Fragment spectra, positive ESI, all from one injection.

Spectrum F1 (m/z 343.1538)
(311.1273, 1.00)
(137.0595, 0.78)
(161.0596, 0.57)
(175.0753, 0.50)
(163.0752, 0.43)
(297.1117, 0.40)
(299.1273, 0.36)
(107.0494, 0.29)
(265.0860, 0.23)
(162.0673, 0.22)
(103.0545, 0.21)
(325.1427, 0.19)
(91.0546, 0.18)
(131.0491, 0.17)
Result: Composition C20H23O5+; not identified further. Energy setting: 27.5.
Annotated peaks: 91.0546: C7H7+ | 103.0545: C8H7+ | 107.0494: C7H7O+ | 131.0491: C9H7O+ | 137.0595: C8H9O2+ | 161.0596: C10H9O2+ | 162.0673: C10H10O2+• | 163.0752: C10H11O2+ | 175.0753: C11H11O2+ | 265.0860: C17H13O3+ (loss of C3H10O2) | 297.1117: C18H17O4+ (loss of C2H6O) | 299.1273: C18H19O4+ (loss of C2H4O) | 311.1273: C19H19O4+ (loss of CH4O) | 325.1427: C20H21O4+ (loss of H2O)

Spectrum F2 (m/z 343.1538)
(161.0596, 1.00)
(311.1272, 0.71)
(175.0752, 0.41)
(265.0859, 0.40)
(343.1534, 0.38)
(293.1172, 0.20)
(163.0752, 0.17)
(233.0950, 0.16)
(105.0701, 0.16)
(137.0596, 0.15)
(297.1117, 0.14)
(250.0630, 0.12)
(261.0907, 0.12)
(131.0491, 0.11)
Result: Composition C20H23O5+; not identified further. Energy setting: 27.5.
Annotated peaks: 105.0701: C8H9+ | 131.0491: C9H7O+ | 137.0596: C8H9O2+ | 161.0596: C10H9O2+ | 163.0752: C10H11O2+ | 175.0752: C11H11O2+ | 261.0907: C18H13O2+ (loss of C2H10O3) | 265.0859: C17H13O3+ (loss of C3H10O2) | 293.1172: C19H17O3+ (loss of CH6O2) | 297.1117: C18H17O4+ (loss of C2H6O) | 311.1272: C19H19O4+ (loss of CH4O) | 343.1534: precursor

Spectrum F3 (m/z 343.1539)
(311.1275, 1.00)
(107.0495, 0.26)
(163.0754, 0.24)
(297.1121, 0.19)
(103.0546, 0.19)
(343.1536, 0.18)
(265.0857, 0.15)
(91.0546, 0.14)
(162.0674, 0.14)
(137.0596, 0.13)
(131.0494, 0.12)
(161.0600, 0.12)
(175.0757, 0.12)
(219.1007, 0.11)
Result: Composition C20H23O5+; not identified further. Energy setting: 27.5.
Annotated peaks: 91.0546: C7H7+ | 103.0546: C8H7+ | 107.0495: C7H7O+ | 131.0494: C9H7O+ | 137.0596: C8H9O2+ | 161.0600: C10H9O2+ | 162.0674: C10H10O2+• | 163.0754: C10H11O2+ | 175.0757: C11H11O2+ | 265.0857: C17H13O3+ (loss of C3H10O2) | 297.1121: C18H17O4+ (loss of C2H6O) | 311.1275: C19H19O4+ (loss of CH4O) | 343.1536: precursor

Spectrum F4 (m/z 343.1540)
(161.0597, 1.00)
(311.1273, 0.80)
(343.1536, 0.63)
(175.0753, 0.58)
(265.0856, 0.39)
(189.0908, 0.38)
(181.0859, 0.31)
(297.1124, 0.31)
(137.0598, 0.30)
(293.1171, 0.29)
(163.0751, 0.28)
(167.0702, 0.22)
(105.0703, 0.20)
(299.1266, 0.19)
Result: Composition C20H23O5+; not identified further. Energy setting: 27.5.
Annotated peaks: 105.0703: C8H9+ | 137.0598: C8H9O2+ | 161.0597: C10H9O2+ | 163.0751: C10H11O2+ | 167.0702: C9H11O3+ | 175.0753: C11H11O2+ | 181.0859: C10H13O3+ | 189.0908: C12H13O2+ | 265.0856: C17H13O3+ (loss of C3H10O2) | 293.1171: C19H17O3+ (loss of CH6O2) | 297.1124: C18H17O4+ (loss of C2H6O) | 311.1273: C19H19O4+ (loss of CH4O) | 343.1536: precursor

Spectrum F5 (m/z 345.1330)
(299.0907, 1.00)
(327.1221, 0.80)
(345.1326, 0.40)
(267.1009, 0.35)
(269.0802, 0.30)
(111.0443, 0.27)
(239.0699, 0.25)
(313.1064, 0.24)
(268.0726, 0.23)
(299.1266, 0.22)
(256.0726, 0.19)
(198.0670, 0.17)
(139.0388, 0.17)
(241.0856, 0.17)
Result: C19H21O6+; most likely C19H20O6 as [M+H]+. No structure assigned. Class: 2-arylbenzofuran flavonoids. Energy setting: 27.5.
Annotated peaks: 111.0443: C6H7O2+ | 139.0388: C7H7O3+ | 198.0670: C13H10O2+• | 239.0699: C15H11O3+ | 241.0856: C15H13O3+ | 256.0726: C15H12O4+• | 267.1009: C17H15O3+ (loss of C2H6O3) | 268.0726: C16H12O4+• | 269.0802: C16H13O4+ (loss of C3H8O2) | 299.0907: C17H15O5+ (loss of C2H6O) | 313.1064: C18H17O5+ (loss of CH4O) | 327.1221: C19H19O5+ (loss of H2O) | 345.1326: precursor

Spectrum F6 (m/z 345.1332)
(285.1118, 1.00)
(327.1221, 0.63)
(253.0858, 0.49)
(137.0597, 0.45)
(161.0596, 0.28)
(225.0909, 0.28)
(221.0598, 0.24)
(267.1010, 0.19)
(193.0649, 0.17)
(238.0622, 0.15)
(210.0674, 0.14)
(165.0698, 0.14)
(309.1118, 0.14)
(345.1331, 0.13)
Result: C19H21O6+; most likely C19H20O6 as [M+H]+. No structure assigned. Energy setting: 27.5.
Annotated peaks: 137.0597: C8H9O2+ | 161.0596: C10H9O2+ | 165.0698: C13H9+ | 193.0649: C14H9O+ | 210.0674: C14H10O2+• | 225.0909: C15H13O2+ | 238.0622: C15H10O3+• | 253.0858: C16H13O3+ (loss of C3H8O3) | 267.1010: C17H15O3+ (loss of C2H6O3) | 285.1118: C17H17O4+ (loss of C2H4O2) | 309.1118: C19H17O4+ (loss of 2 H2O) | 327.1221: C19H19O5+ (loss of H2O) | 345.1331: precursor

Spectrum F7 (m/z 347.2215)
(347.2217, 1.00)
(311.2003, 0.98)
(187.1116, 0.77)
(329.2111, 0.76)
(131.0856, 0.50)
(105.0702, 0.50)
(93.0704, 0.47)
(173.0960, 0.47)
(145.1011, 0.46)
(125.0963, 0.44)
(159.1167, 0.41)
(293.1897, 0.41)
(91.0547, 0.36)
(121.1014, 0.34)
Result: Composition C21H31O4+; not identified further. Energy setting: 27.5.
Annotated peaks: 91.0547: C7H7+ | 93.0704: C7H9+ | 105.0702: C8H9+ | 121.1014: C9H13+ | 125.0963: C8H13O+ | 131.0856: C10H11+ | 145.1011: C11H13+ | 159.1167: C12H15+ | 173.0960: C12H13O+ | 187.1116: C13H15O+ | 293.1897: C21H25O+ (loss of 3 H2O) | 311.2003: C21H27O2+ (loss of 2 H2O) | 329.2111: C21H29O3+ (loss of H2O) | 347.2217: precursor
Ranked candidates for C21H30O4 [M+H]+: CC(=O)C1CCC2C3=CC(=O)C4CC(O)C(O)CC4(C)C3CCC12C: 0.14 | CC(=O)C1CCC2C3CC(O)C4=CC(=O)CC(O)C4(C)C3CCC12C: 0.07 | CC(=O)C1CCC2C3C(=O)C=C4CC(O)CCC4(C)C3C(O)CC12C: 0.05 | other: 0.74

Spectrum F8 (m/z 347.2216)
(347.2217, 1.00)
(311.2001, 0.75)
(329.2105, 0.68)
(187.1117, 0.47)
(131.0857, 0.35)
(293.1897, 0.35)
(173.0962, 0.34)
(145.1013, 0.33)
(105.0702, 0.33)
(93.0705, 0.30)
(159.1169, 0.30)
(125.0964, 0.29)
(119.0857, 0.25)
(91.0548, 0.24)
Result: Composition C21H31O4+; not identified further. Energy setting: 27.5.
Annotated peaks: 91.0548: C7H7+ | 93.0705: C7H9+ | 105.0702: C8H9+ | 119.0857: C9H11+ | 125.0964: C8H13O+ | 131.0857: C10H11+ | 145.1013: C11H13+ | 159.1169: C12H15+ | 173.0962: C12H13O+ | 187.1117: C13H15O+ | 293.1897: C21H25O+ (loss of 3 H2O) | 311.2001: C21H27O2+ (loss of 2 H2O) | 329.2105: C21H29O3+ (loss of H2O) | 347.2217: precursor
Ranked candidates for C21H30O4 [M+H]+: CC(=O)C1CCC2C3=CC(=O)C4CC(O)C(O)CC4(C)C3CCC12C: 0.15 | CC(=O)C1CCC2C3CC(O)C4=CC(=O)CC(O)C4(C)C3CCC12C: 0.07 | CC(=O)C1CCC2C3C(=O)C=C4CC(O)CCC4(C)C3C(O)CC12C: 0.05 | other: 0.73

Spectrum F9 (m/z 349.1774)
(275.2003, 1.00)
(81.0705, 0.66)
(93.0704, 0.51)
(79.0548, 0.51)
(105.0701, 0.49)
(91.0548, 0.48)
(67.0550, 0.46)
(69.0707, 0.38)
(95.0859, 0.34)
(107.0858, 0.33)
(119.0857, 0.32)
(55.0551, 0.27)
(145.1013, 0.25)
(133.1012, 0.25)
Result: C18H30KO4+; most likely C18H30O4 as [M+K]+. No structure assigned. Energy setting: 27.5.
Annotated peaks: 55.0551: C4H7+ | 67.0550: C5H7+ | 69.0707: C5H9+ | 79.0548: C6H7+ | 81.0705: C6H9+ | 91.0548: C7H7+ | 93.0704: C7H9+ | 95.0859: C7H11+ | 105.0701: C8H9+ | 107.0858: C8H11+ | 119.0857: C9H11+ | 133.1012: C10H13+ | 145.1013: C11H13+ | 275.2003: C18H27O2+ (loss of H3KO2)

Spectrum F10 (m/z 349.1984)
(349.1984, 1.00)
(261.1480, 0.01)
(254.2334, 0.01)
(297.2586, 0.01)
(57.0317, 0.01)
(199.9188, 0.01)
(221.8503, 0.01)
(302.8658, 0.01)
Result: No confident match or formula. Energy setting: 27.5.

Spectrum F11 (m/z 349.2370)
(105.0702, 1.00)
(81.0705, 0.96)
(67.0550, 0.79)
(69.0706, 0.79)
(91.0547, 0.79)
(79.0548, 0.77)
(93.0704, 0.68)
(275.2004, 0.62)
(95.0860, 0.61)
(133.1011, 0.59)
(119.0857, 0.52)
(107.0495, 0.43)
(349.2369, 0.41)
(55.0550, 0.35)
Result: Composition C21H33O4+; not identified further. Energy setting: 27.5.
Annotated peaks: 55.0550: C4H7+ | 67.0550: C5H7+ | 69.0706: C5H9+ | 79.0548: C6H7+ | 81.0705: C6H9+ | 91.0547: C7H7+ | 93.0704: C7H9+ | 95.0860: C7H11+ | 105.0702: C8H9+ | 107.0495: C7H7O+ | 119.0857: C9H11+ | 133.1011: C10H13+ | 275.2004: C18H27O2+ (loss of C3H6O2) | 349.2369: precursor
Ranked candidates for C21H34O5 [M+H-H2O]+: CCC=CCC1C(=O)C=CC1CCCCCCCC(=O)OCC(O)CO: 0.38 | other: 0.62

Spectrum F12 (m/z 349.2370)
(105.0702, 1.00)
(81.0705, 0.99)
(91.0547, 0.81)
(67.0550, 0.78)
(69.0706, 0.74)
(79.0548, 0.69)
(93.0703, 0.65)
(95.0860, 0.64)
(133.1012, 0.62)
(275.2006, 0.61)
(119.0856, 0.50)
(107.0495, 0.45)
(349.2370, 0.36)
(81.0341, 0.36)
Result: Composition C21H33O4+; not identified further. Energy setting: 27.5.
Annotated peaks: 67.0550: C5H7+ | 69.0706: C5H9+ | 79.0548: C6H7+ | 81.0341: C5H5O+ | 81.0705: C6H9+ | 91.0547: C7H7+ | 93.0703: C7H9+ | 95.0860: C7H11+ | 105.0702: C8H9+ | 107.0495: C7H7O+ | 119.0856: C9H11+ | 133.1012: C10H13+ | 275.2006: C18H27O2+ (loss of C3H6O2) | 349.2370: precursor
Ranked candidates for C21H34O5 [M+H-H2O]+: CCC=CCC1C(=O)C=CC1CCCCCCCC(=O)OCC(O)CO: 0.38 | other: 0.62

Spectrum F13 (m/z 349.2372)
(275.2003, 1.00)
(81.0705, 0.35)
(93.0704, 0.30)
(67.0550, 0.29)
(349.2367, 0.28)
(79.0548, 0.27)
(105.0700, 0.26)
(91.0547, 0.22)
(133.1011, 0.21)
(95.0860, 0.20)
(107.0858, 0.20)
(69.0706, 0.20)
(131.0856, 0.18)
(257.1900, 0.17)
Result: Composition C21H33O4+; not identified further. Energy setting: 27.5.
Annotated peaks: 67.0550: C5H7+ | 69.0706: C5H9+ | 79.0548: C6H7+ | 81.0705: C6H9+ | 91.0547: C7H7+ | 93.0704: C7H9+ | 95.0860: C7H11+ | 105.0700: C8H9+ | 107.0858: C8H11+ | 131.0856: C10H11+ | 133.1011: C10H13+ | 257.1900: C18H25O+ (loss of C3H8O3) | 275.2003: C18H27O2+ (loss of C3H6O2) | 349.2367: precursor
Ranked candidates for C21H34O5 [M+H-H2O]+: CCC=CCC1C(=O)C=CC1CCCCCCCC(=O)OCC(O)CO: 0.38 | other: 0.62

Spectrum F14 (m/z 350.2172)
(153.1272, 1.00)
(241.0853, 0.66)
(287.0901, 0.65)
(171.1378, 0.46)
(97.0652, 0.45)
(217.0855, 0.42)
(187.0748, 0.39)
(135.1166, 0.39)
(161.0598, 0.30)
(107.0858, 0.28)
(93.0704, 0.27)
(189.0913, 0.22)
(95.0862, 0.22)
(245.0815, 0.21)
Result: C16H32NO7+; most likely C16H28O7 as [M+NH4]+. No structure assigned. Energy setting: 27.5.
Annotated peaks: 93.0704: C7H9+ | 95.0862: C7H11+ | 97.0652: C6H9O+ | 107.0858: C8H11+ | 135.1166: C10H15+ | 153.1272: C10H17O+ | 161.0598: C10H9O2+ | 171.1378: C10H19O2+ | 187.0748: C12H11O2+ | 189.0913: C12H13O2+

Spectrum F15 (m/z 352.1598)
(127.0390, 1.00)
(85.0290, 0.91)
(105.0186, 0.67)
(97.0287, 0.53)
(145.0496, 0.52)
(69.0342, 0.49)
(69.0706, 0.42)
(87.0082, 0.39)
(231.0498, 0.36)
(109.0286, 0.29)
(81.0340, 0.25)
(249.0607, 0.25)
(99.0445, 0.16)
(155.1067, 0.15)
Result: C14H26NO9+; most likely C14H22O9 as [M+NH4]+. No structure assigned. Energy setting: 27.5.
Annotated peaks: 69.0342: C4H5O+ | 69.0706: C5H9+ | 81.0340: C5H5O+ | 85.0290: C4H5O2+ | 87.0082: C3H3O3+ | 97.0287: C5H5O2+ | 99.0445: C5H7O2+ | 105.0186: C3H5O4+ | 109.0286: C6H5O2+ | 127.0390: C6H7O3+ | 145.0496: C6H9O4+ | 155.1067: C9H15O2+ | 249.0607: C9H13O8+
Ranked candidates for C14H22O9 [M+NH4]+: CC(C)=CCOC1OC(COC(=O)CC(=O)O)C(O)C(O)C1O (in silico): 0.10 | C=CC(C)(C)OC1OC(COC(=O)CC(=O)O)C(O)C(O)C1O (in silico): 0.04 | other: 0.86

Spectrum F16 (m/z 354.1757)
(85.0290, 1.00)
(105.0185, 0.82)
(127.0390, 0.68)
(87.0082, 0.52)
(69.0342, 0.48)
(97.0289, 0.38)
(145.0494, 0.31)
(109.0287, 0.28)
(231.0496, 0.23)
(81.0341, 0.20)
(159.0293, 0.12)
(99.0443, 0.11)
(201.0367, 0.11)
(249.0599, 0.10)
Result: C14H28NO9+; most likely C14H24O9 as [M+NH4]+. No structure assigned. Class: Fatty Acyls. Energy setting: 27.5.
Annotated peaks: 69.0342: C4H5O+ | 81.0341: C5H5O+ | 85.0290: C4H5O2+ | 87.0082: C3H3O3+ | 97.0289: C5H5O2+ | 99.0443: C5H7O2+ | 105.0185: C3H5O4+ | 109.0287: C6H5O2+ | 127.0390: C6H7O3+ | 145.0494: C6H9O4+ | 159.0293: C6H7O5+
Ranked candidates for C14H24O9 [M+NH4]+: CC(C)CCOC1OC(COC(=O)CC(=O)O)C(O)C(O)C1O (in silico): 0.07 | CCCCCOC1OC(COC(=O)CC(=O)O)C(O)C(O)C1O (in silico): 0.05 | other: 0.88

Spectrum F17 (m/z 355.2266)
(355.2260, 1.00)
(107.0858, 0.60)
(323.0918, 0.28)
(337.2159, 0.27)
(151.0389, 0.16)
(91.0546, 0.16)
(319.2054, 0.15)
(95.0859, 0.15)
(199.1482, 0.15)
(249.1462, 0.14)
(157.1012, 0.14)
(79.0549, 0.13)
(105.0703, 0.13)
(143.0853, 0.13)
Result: Composition C23H31O3+; not identified further. Energy setting: 27.5.
Annotated peaks: 79.0549: C6H7+ | 91.0546: C7H7+ | 95.0859: C7H11+ | 105.0703: C8H9+ | 107.0858: C8H11+ | 143.0853: C11H11+ | 151.0389: C8H7O3+ | 157.1012: C12H13+ | 199.1482: C15H19+ | 319.2054: C23H27O+ (loss of 2 H2O) | 337.2159: C23H29O2+ (loss of H2O) | 355.2260: precursor

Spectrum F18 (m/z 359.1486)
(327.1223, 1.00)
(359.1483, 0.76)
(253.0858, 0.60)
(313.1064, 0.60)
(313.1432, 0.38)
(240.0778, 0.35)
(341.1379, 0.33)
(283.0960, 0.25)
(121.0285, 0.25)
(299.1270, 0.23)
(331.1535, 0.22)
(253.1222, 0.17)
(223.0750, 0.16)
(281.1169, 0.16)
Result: C20H23O6+; most likely C20H22O6 as [M+H]+. No structure assigned. Energy setting: 27.5.
Annotated peaks: 121.0285: C7H5O2+ | 223.0750: C15H11O2+ | 240.0778: C15H12O3+• | 253.0858: C16H13O3+ | 253.1222: C17H17O2+ | 281.1169: C18H17O3+ (loss of C2H6O3) | 283.0960: C17H15O4+ (loss of C3H8O2) | 299.1270: C18H19O4+ (loss of C2H4O2) | 313.1064: C18H17O5+ (loss of C2H6O) | 313.1432: C19H21O4+ (loss of CH2O2) | 327.1223: C19H19O5+ (loss of CH4O) | 331.1535: C19H23O5+ (loss of CO) | 341.1379: C20H21O5+ (loss of H2O) | 359.1483: precursor
Ranked candidates for C20H22O6 [M+H]+: COc1cc(-c2cc3cc(CCCO)cc(OC)c3o2)cc(OC)c1O: 0.44 | other: 0.56

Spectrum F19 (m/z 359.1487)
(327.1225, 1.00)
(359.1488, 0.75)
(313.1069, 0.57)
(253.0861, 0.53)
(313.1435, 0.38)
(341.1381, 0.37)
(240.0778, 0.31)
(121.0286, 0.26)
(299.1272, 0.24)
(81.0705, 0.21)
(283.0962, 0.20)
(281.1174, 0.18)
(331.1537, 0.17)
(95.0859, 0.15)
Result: C20H23O6+; most likely C20H22O6 as [M+H]+. No structure assigned. Energy setting: 27.5.
Annotated peaks: 81.0705: C6H9+ | 95.0859: C7H11+ | 121.0286: C7H5O2+ | 240.0778: C15H12O3+• | 253.0861: C16H13O3+ | 281.1174: C18H17O3+ (loss of C2H6O3) | 283.0962: C17H15O4+ (loss of C3H8O2) | 299.1272: C18H19O4+ (loss of C2H4O2) | 313.1069: C18H17O5+ (loss of C2H6O) | 313.1435: C19H21O4+ (loss of CH2O2) | 327.1225: C19H19O5+ (loss of CH4O) | 331.1537: C19H23O5+ (loss of CO) | 341.1381: C20H21O5+ (loss of H2O) | 359.1488: precursor
Ranked candidates for C20H22O6 [M+H]+: COc1cc(-c2cc3cc(CCCO)cc(OC)c3o2)cc(OC)c1O: 0.49 | other: 0.51

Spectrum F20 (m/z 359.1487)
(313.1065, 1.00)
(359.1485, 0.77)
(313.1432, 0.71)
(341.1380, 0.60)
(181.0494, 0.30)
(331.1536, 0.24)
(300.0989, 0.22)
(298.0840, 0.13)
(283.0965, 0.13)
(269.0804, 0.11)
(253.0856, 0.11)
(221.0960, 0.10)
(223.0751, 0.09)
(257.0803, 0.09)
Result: C20H23O6+; most likely C20H22O6 as [M+H]+. No structure assigned. Class: 2-arylbenzofuran flavonoids. Energy setting: 27.5.
Annotated peaks: 181.0494: C9H9O4+ | 221.0960: C16H13O+ | 223.0751: C15H11O2+ | 253.0856: C16H13O3+ | 257.0803: C15H13O4+ | 269.0804: C16H13O4+ (loss of C4H10O2) | 283.0965: C17H15O4+ (loss of C3H8O2) | 298.0840: C17H14O5+• | 300.0989: C17H16O5+• | 313.1065: C18H17O5+ (loss of C2H6O) | 313.1432: C19H21O4+ (loss of CH2O2) | 331.1536: C19H23O5+ (loss of CO) | 341.1380: C20H21O5+ (loss of H2O) | 359.1485: precursor
Ranked candidates for C20H22O6 [M+H]+: COc1cc(-c2cc3cc(CCCO)cc(OC)c3o2)cc(OC)c1O: 0.44 | other: 0.56

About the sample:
Organism listed for the study: Stachyurus yunnanensis
Acquired on: Q Exactive
Dataset: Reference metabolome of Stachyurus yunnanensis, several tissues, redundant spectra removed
